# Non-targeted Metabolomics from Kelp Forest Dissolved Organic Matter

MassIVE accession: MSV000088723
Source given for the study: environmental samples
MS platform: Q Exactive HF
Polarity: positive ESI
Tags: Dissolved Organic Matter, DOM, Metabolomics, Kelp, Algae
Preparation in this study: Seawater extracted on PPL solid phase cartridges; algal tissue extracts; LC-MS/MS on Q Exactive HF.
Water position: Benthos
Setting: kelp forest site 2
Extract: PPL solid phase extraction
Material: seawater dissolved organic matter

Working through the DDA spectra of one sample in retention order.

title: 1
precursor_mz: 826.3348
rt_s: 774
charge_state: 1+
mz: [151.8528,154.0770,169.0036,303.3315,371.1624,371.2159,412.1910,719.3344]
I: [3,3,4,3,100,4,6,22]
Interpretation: Unknown.

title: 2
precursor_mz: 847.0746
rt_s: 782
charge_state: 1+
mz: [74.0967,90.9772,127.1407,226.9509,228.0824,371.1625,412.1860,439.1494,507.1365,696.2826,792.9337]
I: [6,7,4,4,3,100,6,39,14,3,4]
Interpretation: Not annotated.

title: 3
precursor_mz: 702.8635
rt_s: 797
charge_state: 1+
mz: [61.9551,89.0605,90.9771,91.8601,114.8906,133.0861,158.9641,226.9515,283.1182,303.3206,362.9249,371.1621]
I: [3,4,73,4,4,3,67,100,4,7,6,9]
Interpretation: No annotation.

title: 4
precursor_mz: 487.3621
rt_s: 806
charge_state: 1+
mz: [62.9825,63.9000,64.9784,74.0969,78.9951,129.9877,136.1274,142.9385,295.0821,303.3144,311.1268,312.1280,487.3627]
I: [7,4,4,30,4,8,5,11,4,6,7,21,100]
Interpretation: Unknown.

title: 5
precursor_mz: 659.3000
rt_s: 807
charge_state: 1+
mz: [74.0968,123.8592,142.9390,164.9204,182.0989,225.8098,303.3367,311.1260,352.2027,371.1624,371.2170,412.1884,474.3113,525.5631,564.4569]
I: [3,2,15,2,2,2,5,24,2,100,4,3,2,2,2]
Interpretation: Unknown.

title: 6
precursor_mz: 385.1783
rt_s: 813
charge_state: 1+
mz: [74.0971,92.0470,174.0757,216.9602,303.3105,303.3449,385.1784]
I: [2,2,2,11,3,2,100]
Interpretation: Unknown.

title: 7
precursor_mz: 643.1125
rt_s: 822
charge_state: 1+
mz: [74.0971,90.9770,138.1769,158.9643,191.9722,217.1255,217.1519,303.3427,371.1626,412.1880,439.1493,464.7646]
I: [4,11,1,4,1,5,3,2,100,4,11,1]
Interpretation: Unassigned.

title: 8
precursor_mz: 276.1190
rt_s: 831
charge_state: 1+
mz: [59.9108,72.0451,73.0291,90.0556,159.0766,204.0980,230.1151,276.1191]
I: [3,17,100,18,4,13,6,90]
ion: [null,"C3H6NO+","C3H5O2+","C3H8NO2+",null,"C7H14N3O4+","C9H16N3O4+","C10H18N3O6+ (precursor)"]
Interpretation: Ion formula C10H18N3O6+; adduct and structure open. Estimated probability 0.96.

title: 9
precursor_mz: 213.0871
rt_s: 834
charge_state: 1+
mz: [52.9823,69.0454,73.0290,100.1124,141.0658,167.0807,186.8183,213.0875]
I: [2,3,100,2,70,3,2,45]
ion: [null,null,"C3H5O2+",null,"C6H9N2O2+",null,null,"C9H13N2O4+ (precursor)"]
Interpretation: C9H13N2O4+; most likely C9H12N2O4 as [M+H]+. No structure assigned. Estimated probability 0.84.
Candidates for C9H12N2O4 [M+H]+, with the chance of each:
  3-[3-(2-carboxyethyl)imidazol-3-ium-1-yl]propanoic acid, O=C([O-])CC[n+]1ccn(CCC(=O)O)c1 (0.12)
  something else (0.88)

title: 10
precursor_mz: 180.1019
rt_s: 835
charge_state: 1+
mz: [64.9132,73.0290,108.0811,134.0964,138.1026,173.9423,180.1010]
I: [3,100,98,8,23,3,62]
ion: [null,"C3H5O2+","C7H10N+","C9H12N+",null,null,"C10H14NO2+ (precursor)"]
Interpretation: Ion formula C10H14NO2+; adduct and structure open. Estimated probability 1.00.

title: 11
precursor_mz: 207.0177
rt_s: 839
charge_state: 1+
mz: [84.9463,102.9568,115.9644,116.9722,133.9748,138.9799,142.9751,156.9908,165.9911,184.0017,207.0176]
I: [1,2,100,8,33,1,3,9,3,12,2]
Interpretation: Not annotated.

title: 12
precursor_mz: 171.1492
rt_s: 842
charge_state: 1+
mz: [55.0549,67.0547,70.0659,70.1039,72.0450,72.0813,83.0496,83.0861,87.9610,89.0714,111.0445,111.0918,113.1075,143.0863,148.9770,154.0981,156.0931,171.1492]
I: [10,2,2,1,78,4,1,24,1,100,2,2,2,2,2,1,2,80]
ion: ["C4H7+",null,null,null,"C3H6NO+",null,null,"C6H11+",null,"C3H9N2O+",null,null,null,null,null,null,null,"C9H19N2O+ (precursor)"]
Interpretation: C9H19N2O+; most likely C9H18N2O as [M+H]+. No structure assigned. Estimated probability 0.91.
Candidates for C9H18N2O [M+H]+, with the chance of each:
  3-Cyclohexyl-1,1-dimethylurea, CN(C)C(=O)NC1CCCCC1 (0.15)
  something else (0.85)

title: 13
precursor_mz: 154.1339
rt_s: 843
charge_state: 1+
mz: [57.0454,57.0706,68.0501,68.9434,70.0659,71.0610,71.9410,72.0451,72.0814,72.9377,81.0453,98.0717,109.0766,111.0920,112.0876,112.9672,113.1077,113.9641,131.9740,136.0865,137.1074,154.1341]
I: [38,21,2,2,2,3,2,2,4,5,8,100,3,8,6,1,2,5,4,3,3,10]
ion: ["C2H5N2+","C4H9+",null,null,null,null,null,null,null,null,"C4H5N2+","C4H8N3+",null,"C6H11N2+","C5H10N3+",null,null,null,null,null,null,"C8H16N3+ (precursor)"]
Interpretation: C8H16N3+; most likely C8H15N3 as [M+H]+. No structure assigned. Estimated probability 0.93.

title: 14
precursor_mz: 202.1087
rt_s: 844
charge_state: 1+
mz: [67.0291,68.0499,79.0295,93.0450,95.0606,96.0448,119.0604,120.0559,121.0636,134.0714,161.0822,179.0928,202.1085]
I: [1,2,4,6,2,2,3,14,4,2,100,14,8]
ion: [null,null,null,"C5H5N2+",null,null,null,"C6H6N3+",null,null,"C8H9N4+",null,"C10H12N5+ (precursor)"]
Interpretation: Ion formula C10H12N5+; adduct and structure open. Estimated probability 0.99.

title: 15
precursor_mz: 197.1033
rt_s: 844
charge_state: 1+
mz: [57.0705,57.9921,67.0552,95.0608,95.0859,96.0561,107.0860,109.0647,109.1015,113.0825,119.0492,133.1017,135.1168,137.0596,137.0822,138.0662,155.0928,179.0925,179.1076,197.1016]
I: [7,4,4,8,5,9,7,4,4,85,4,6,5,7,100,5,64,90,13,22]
ion: ["C4H9+",null,"C5H7+","C5H7N2+",null,"C4H6N3+",null,null,null,"C4H9N4+",null,null,null,null,"C6H9N4+","C6H8N3O+","C6H11N4O+","C8H11N4O+",null,"C8H13N4O2+ (precursor)"]
Interpretation: C8H13N4O2+; most likely C8H12N4O2 as [M+H]+. No structure assigned. Estimated probability 0.96.

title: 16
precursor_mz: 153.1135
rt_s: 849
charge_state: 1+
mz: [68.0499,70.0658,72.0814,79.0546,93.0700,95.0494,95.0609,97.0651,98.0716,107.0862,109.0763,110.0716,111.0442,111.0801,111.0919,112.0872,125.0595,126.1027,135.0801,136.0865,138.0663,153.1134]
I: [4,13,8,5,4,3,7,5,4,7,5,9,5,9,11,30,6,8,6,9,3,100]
ion: ["C4H6N+","C4H8N+","C4H10N+",null,null,null,"C5H7N2+",null,"C4H8N3+",null,"C6H9N2+","C5H8N3+",null,null,"C6H11N2+","C5H10N3+",null,"C6H12N3+","C7H9N3+•","C7H10N3+",null,"C7H13N4+ (precursor)"]
Interpretation: Ion formula C7H13N4+; adduct and structure open. Estimated probability 0.99.

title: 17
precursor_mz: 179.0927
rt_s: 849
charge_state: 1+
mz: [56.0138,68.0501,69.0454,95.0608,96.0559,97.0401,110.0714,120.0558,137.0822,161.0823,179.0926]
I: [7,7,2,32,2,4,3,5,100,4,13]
ion: ["C2H2NO+","C4H6N+",null,"C5H7N2+",null,"C4H5N2O+",null,"C6H6N3+","C6H9N4+",null,"C8H11N4O+ (precursor)"]
Interpretation: Ion formula C8H11N4O+; adduct and structure open. Estimated probability 1.00.

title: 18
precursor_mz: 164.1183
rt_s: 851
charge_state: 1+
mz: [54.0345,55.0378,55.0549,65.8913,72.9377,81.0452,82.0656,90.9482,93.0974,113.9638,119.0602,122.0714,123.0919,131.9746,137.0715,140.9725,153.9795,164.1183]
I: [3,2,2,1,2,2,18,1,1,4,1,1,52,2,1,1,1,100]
ion: ["C3H4N+",null,"C4H7+",null,null,null,"C5H8N+",null,null,null,null,null,"C7H11N2+",null,null,null,null,"C9H14N3+ (precursor)"]
Interpretation: Ion formula C9H14N3+; adduct and structure open. Estimated probability 1.00.

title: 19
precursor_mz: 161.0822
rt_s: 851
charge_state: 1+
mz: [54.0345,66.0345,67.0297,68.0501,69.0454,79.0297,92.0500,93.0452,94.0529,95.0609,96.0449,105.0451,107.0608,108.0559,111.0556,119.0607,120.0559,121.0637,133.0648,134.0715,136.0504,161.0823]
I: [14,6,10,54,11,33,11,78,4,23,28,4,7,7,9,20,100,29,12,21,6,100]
ion: ["C3H4N+","C4H4N+","C3H3N2+","C4H6N+","C3H5N2+","C4H3N2+","C6H6N+","C5H5N2+",null,"C5H7N2+",null,null,"C6H7N2+","C5H6N3+",null,"C7H7N2+","C6H6N3+","C6H7N3+•",null,"C7H8N3+",null,"C8H9N4+ (precursor)"]
Interpretation: Ion formula C8H9N4+; adduct and structure open. Estimated probability 1.00.

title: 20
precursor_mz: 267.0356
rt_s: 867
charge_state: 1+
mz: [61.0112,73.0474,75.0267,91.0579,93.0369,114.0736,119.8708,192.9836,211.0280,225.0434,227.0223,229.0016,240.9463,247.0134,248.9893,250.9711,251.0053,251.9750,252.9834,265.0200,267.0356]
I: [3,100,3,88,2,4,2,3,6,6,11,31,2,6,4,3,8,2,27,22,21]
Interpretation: Unassigned.
